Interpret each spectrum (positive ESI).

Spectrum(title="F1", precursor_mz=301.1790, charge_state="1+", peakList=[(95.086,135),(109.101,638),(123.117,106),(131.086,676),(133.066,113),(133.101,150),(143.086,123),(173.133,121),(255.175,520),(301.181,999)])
The ion is C19H25O3+. It comes off at 326 s.
Fragment ions: 301.181 C19H25O3+ precursor | 255.175 C18H23O+ | 173.133 C13H17+ | 143.086 C11H11+ | 133.101 C10H13+ | 133.066 C9H9O+ | 131.086 C10H11+ | 123.117 C9H15+ | 109.101 C8H13+ | 95.086 C7H11+

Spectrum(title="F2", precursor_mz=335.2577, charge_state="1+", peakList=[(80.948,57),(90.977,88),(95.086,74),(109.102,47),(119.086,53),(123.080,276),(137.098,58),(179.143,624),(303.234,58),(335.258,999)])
The ion is C21H35O3+. It comes off at 444 s.
Fragment ions: 335.258 C21H35O3+ precursor | 179.143 C12H19O+ | 123.080 C8H11O+ | 119.086 C9H11+ | 109.102 C8H13+ | 95.086 C7H11+

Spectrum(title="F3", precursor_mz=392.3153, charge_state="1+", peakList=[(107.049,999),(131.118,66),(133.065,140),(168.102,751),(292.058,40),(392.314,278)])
Likely formula C24H41NO3 ([M+H]+, ion C24H42NO3+). It comes off at 417 s.
Candidates for C24H41NO3 [M+H]+, with the chance of each: CCCCCCCCCCCCCCC(=O)NC(CO)Cc1ccc(O)cc1 (in silico): 16% | other: 84%
Fragment ions: 392.314 C24H42NO3+ precursor | 168.102 C9H14NO2+ | 133.065 C9H9O+ | 107.049 C7H7O+

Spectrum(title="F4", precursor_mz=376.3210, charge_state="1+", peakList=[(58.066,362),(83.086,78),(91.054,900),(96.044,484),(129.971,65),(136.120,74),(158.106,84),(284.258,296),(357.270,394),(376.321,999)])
Likely formula C24H42NO2 ([M]+, ion C24H42NO2+). It comes off at 348 s.
Candidates for C24H42NO2 [M]+, with the chance of each: C[N+](C)(CCCCCCCCCCCCCCC(=O)O)Cc1ccccc1 (in silico): 18% | other: 82%
Fragment ions: 376.321 C24H42NO2+ precursor | 284.258 C17H34NO2+ | 96.044 C5H6NO+ | 91.054 C7H7+ | 83.086 C6H11+ | 58.066 C3H8N+

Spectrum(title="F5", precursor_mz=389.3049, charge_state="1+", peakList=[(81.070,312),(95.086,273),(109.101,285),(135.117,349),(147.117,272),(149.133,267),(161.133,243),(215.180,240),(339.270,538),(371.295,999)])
The ion is C25H41O3+. Likely class: Steroids and steroid derivatives. It comes off at 405 s.
Fragment ions: 371.295 C25H39O2+ | 339.270 C24H35O+ | 215.180 C16H23+ | 161.133 C12H17+ | 149.133 C11H17+ | 147.117 C11H15+ | 135.117 C10H15+ | 109.101 C8H13+ | 95.086 C7H11+ | 81.070 C6H9+

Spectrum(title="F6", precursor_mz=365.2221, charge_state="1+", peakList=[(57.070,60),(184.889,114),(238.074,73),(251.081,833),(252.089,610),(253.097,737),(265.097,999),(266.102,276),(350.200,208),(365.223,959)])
Likely formula C23H28N2O2 ([M+H]+, ion C23H29N2O2+). Likely class: Anthracenes. It comes off at 506 s.
Candidates for C23H28N2O2 [M+H]+, with the chance of each: 1-(methylamino)-4-(octylamino)anthracene-9,10-dione, CCCCCCCCNc1ccc(NC)c2c1C(=O)c1ccccc1C2=O: 47% | 1-(2-ethylhexylamino)-4-(methylamino)anthracene-9,10-dione, CCCCC(CC)CNc1ccc(NC)c2c1C(=O)c1ccccc1C2=O: 18% | other: 35%
Fragment ions: 365.223 C23H29N2O2+ precursor | 350.200 C22H26N2O2+• | 265.097 C16H13N2O2+ | 253.097 C15H13N2O2+ | 252.089 C15H12N2O2+• | 251.081 C15H11N2O2+ | 57.070 C4H9+

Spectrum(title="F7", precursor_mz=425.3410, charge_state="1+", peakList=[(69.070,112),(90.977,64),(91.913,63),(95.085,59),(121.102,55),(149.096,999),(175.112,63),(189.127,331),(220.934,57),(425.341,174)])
The ion is C29H45O2+. It comes off at 351 s.
Fragment ions: 425.341 C29H45O2+ precursor | 189.127 C13H17O+ | 175.112 C12H15O+ | 149.096 C10H13O+ | 121.102 C9H13+ | 95.085 C7H11+ | 69.070 C5H9+

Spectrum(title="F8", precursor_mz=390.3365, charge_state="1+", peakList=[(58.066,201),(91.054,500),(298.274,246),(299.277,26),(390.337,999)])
Likely formula C25H44NO2 ([M]+, ion C25H44NO2+). It comes off at 334 s.
Candidates for C25H44NO2 [M]+, with the chance of each: C[N+](C)(CCCCCCCCCCCCCCCC(=O)O)Cc1ccccc1 (in silico): 20% | COC(=O)CCCCCCCCCCCCCC[N+](C)(C)Cc1ccccc1 (in silico): 3% | other: 77%
Fragment ions: 390.337 C25H44NO2+ precursor | 298.274 C18H36NO2+ | 91.054 C7H7+ | 58.066 C3H8N+

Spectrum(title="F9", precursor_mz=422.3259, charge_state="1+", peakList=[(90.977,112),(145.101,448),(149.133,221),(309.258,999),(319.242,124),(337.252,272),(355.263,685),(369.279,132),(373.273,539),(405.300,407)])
The ion is C25H44NO4+. Likely class: Steroids and steroid derivatives. It comes off at 384 s.
Fragment ions: 405.300 C25H41O4+ | 373.273 C24H37O3+ | 369.279 C25H37O2+ | 355.263 C24H35O2+ | 337.252 C24H33O+ | 319.242 C24H31+ | 309.258 C23H33+ | 149.133 C11H17+ | 145.101 C11H13+

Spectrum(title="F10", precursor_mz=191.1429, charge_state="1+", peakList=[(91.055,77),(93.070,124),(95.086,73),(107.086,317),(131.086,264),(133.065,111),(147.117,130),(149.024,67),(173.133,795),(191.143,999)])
The ion is C13H19O+. It comes off at 493 s.
Fragment ions: 191.143 C13H19O+ precursor | 173.133 C13H17+ | 147.117 C11H15+ | 133.065 C9H9O+ | 131.086 C10H11+ | 107.086 C8H11+ | 95.086 C7H11+ | 93.070 C7H9+ | 91.055 C7H7+

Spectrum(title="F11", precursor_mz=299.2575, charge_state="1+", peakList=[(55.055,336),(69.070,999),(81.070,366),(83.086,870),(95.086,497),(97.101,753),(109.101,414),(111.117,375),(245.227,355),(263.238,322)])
The ion is C18H35O3+. It comes off at 391 s.
Fragment ions: 263.238 C18H31O+ | 245.227 C18H29+ | 111.117 C8H15+ | 109.101 C8H13+ | 97.101 C7H13+ | 95.086 C7H11+ | 83.086 C6H11+ | 81.070 C6H9+ | 69.070 C5H9+ | 55.055 C4H7+

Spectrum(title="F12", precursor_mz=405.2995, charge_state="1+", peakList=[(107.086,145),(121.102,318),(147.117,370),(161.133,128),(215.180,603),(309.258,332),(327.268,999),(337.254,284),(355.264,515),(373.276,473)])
The ion is C25H41O4+. It comes off at 371 s.
Fragment ions: 355.264 C24H35O2+ | 337.254 C24H33O+ | 327.268 C23H35O+ | 309.258 C23H33+ | 215.180 C16H23+ | 161.133 C12H17+ | 147.117 C11H15+ | 121.102 C9H13+ | 107.086 C8H11+

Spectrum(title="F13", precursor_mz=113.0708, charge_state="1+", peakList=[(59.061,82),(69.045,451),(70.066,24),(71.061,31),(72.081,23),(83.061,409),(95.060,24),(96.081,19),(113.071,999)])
The ion is C5H9N2O+. It comes off at 706 s.
Fragment ions: 113.071 C5H9N2O+ precursor | 95.060 C5H7N2+ | 83.061 C4H7N2+ | 71.061 C3H7N2+ | 70.066 C4H8N+ | 69.045 C3H5N2+ | 59.061 C2H7N2+

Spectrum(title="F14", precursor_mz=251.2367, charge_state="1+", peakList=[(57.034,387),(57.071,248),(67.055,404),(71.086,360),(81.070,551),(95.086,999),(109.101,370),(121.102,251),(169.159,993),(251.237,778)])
The ion is C17H31O+. It comes off at 412 s.
Fragment ions: 251.237 C17H31O+ precursor | 169.159 C11H21O+ | 121.102 C9H13+ | 109.101 C8H13+ | 95.086 C7H11+ | 81.070 C6H9+ | 71.086 C5H11+ | 67.055 C5H7+ | 57.071 C4H9+ | 57.034 C3H5O+

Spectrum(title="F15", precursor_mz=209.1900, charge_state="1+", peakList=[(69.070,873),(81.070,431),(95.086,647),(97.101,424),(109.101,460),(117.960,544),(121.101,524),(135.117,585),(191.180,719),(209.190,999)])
The ion is C14H25O+. It comes off at 417 s.
Fragment ions: 209.190 C14H25O+ precursor | 191.180 C14H23+ | 135.117 C10H15+ | 121.101 C9H13+ | 109.101 C8H13+ | 97.101 C7H13+ | 95.086 C7H11+ | 81.070 C6H9+ | 69.070 C5H9+

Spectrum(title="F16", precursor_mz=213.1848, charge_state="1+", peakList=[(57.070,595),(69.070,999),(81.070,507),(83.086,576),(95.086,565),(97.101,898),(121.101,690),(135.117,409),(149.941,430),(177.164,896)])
The ion is C13H25O2+. It comes off at 419 s.
Candidates, with the chance of each: 13-Hydroxytridecanoic acid, O=C(O)CCCCCCCCCCCCO as [M+H-H2O]+: 4% | delta-Tridecalactone, CCCCCCCCC1CCCC(=O)O1 as [M+H]+: 4% | 8-hydroxytridecanoic acid, CCCCCC(O)CCCCCCC(=O)O as [M+H-H2O]+: 3% | other: 89%
Fragment ions: 177.164 C13H21+ | 135.117 C10H15+ | 97.101 C7H13+ | 95.086 C7H11+ | 83.086 C6H11+ | 81.070 C6H9+ | 69.070 C5H9+ | 57.070 C4H9+

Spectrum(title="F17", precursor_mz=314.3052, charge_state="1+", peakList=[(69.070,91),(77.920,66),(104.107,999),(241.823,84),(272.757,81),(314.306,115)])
The ion is C19H40NO2+. It comes off at 433 s.
Candidates for C19H39NO2 [M+H]+, with the chance of each: 3-(dimethylamino)propyl tetradecanoate, CCCCCCCCCCCCCC(=O)OCCCN(C)C: 18% | N-[(2R)-1-hydroxy-3-methylbutan-2-yl]tetradecanamide, CCCCCCCCCCCCCC(=O)NC(CO)C(C)C: 10% | other: 72%
Fragment ions: 314.306 C19H40NO2+ precursor | 104.107 C5H14NO+ | 69.070 C5H9+

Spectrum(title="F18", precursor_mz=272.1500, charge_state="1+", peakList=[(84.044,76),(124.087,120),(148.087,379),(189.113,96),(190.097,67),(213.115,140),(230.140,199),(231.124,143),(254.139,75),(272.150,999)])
The ion is C14H18N5O+. Another ion of the same compound would help confirm this. It comes off at 707 s.
Fragment ions: 272.150 C14H18N5O+ precursor | 231.124 C12H15N4O+ | 230.140 C12H16N5+ | 190.097 C10H12N3O+ | 189.113 C10H13N4+ | 148.087 C8H10N3+ | 124.087 C6H10N3+ | 84.044 C4H6NO+

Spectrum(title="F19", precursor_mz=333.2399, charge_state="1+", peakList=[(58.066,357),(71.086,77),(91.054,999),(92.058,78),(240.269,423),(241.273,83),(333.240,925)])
The ion is C19H34NaO3+. Another ion of the same compound would help confirm this. It comes off at 432 s.
Fragment ions: 333.240 C19H34NaO3+ precursor | 91.054 C7H7+ | 71.086 C5H11+

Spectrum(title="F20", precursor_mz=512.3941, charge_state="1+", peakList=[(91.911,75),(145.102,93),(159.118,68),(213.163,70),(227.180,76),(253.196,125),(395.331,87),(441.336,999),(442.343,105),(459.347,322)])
Likely formula C29H50O6 ([M+NH4]+, ion C29H54NO6+). It comes off at 340 s.
Fragment ions: 459.347 C29H47O4+ | 441.336 C29H45O3+ | 395.331 C28H43O+ | 253.196 C19H25+ | 227.180 C17H23+ | 213.163 C16H21+ | 159.118 C12H15+ | 145.102 C11H13+

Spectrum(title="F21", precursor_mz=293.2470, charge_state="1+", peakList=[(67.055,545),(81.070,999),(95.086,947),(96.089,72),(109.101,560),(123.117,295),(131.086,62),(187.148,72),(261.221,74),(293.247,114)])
The ion is C19H33O2+. Likely class: Fatty Acyls. It comes off at 438 s.
Fragment ions: 293.247 C19H33O2+ precursor | 261.221 C18H29O+ | 131.086 C10H11+ | 123.117 C9H15+ | 109.101 C8H13+ | 95.086 C7H11+ | 81.070 C6H9+ | 67.055 C5H7+

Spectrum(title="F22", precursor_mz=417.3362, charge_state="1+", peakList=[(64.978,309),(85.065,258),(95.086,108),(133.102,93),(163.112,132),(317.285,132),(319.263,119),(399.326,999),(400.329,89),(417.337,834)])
The ion is C27H45O3+. It comes off at 515 s.
Fragment ions: 417.337 C27H45O3+ precursor | 399.326 C27H43O2+ | 319.263 C21H35O2+ | 317.285 C22H37O+ | 163.112 C11H15O+ | 133.102 C10H13+ | 95.086 C7H11+ | 85.065 C5H9O+

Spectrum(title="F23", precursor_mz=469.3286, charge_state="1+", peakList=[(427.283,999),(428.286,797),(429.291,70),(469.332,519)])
The ion is C28H46NaO4+. Another ion of the same compound would help confirm this. It comes off at 382 s.
Fragment ions: 469.332 C28H46NaO4+ precursor | 427.283 C25H40NaO4+

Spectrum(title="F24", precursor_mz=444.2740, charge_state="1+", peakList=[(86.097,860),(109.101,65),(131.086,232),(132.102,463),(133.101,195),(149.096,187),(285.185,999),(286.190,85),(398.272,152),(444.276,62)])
Likely formula C26H37NO5 ([M+H]+, ion C26H38NO5+). It comes off at 326 s.
Candidates for C26H37NO5 [M+H]+, with the chance of each: CCC(C)C(NC(=O)C(C)c1ccc2c(c1)CCC1C(C)(C(=O)O)CCCC21C)C(=O)O (in silico): 10% | other: 90%
Fragment ions: 444.276 C26H38NO5+ precursor | 285.185 C19H25O2+ | 149.096 C10H13O+ | 133.101 C10H13+ | 132.102 C6H14NO2+ | 131.086 C10H11+ | 109.101 C8H13+ | 86.097 C5H12N+

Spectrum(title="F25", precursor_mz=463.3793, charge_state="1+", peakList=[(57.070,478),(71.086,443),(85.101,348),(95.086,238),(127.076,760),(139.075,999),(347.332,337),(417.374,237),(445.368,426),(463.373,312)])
The ion is C29H51O4+. It comes off at 551 s.
Fragment ions: 445.368 C29H49O3+ | 417.374 C28H49O2+ | 347.332 C24H43O+ | 139.075 C8H11O2+ | 127.076 C7H11O2+ | 95.086 C7H11+ | 85.101 C6H13+ | 71.086 C5H11+ | 57.070 C4H9+

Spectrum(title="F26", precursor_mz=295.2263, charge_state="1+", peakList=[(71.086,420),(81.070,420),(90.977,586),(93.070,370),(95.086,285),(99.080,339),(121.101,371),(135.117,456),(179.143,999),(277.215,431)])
Likely formula C18H30O3 ([M+H]+, ion C18H31O3+). It comes off at 390 s.
Fragment ions: 179.143 C12H19O+ | 135.117 C10H15+ | 121.101 C9H13+ | 99.080 C6H11O+ | 95.086 C7H11+ | 93.070 C7H9+ | 81.070 C6H9+ | 71.086 C5H11+

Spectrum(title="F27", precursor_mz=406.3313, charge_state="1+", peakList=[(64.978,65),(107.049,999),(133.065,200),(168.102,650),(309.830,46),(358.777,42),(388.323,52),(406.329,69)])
Likely formula C25H43NO3 ([M+H]+, ion C25H44NO3+). It comes off at 438 s.
Candidates for C25H43NO3 [M+H]+, with the chance of each: CCCCCCCCCCCCCCCC(=O)NC(CO)Cc1ccc(O)cc1 (in silico): 17% | other: 83%
Fragment ions: 406.329 C25H44NO3+ precursor | 388.323 C25H42NO2+ | 168.102 C9H14NO2+ | 133.065 C9H9O+ | 107.049 C7H7O+

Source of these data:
Species: Rattus norvegicus
Instrument: Q Exactive
Preparation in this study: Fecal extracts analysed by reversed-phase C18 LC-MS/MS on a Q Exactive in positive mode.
This injection: material: feces; setting: normal light-dark cycle; treatment: prebiotic diet
Dataset: ONR Primary - Rat - fecal
Keywords: ONR, Stool, metabolomics, sleep, GNPS
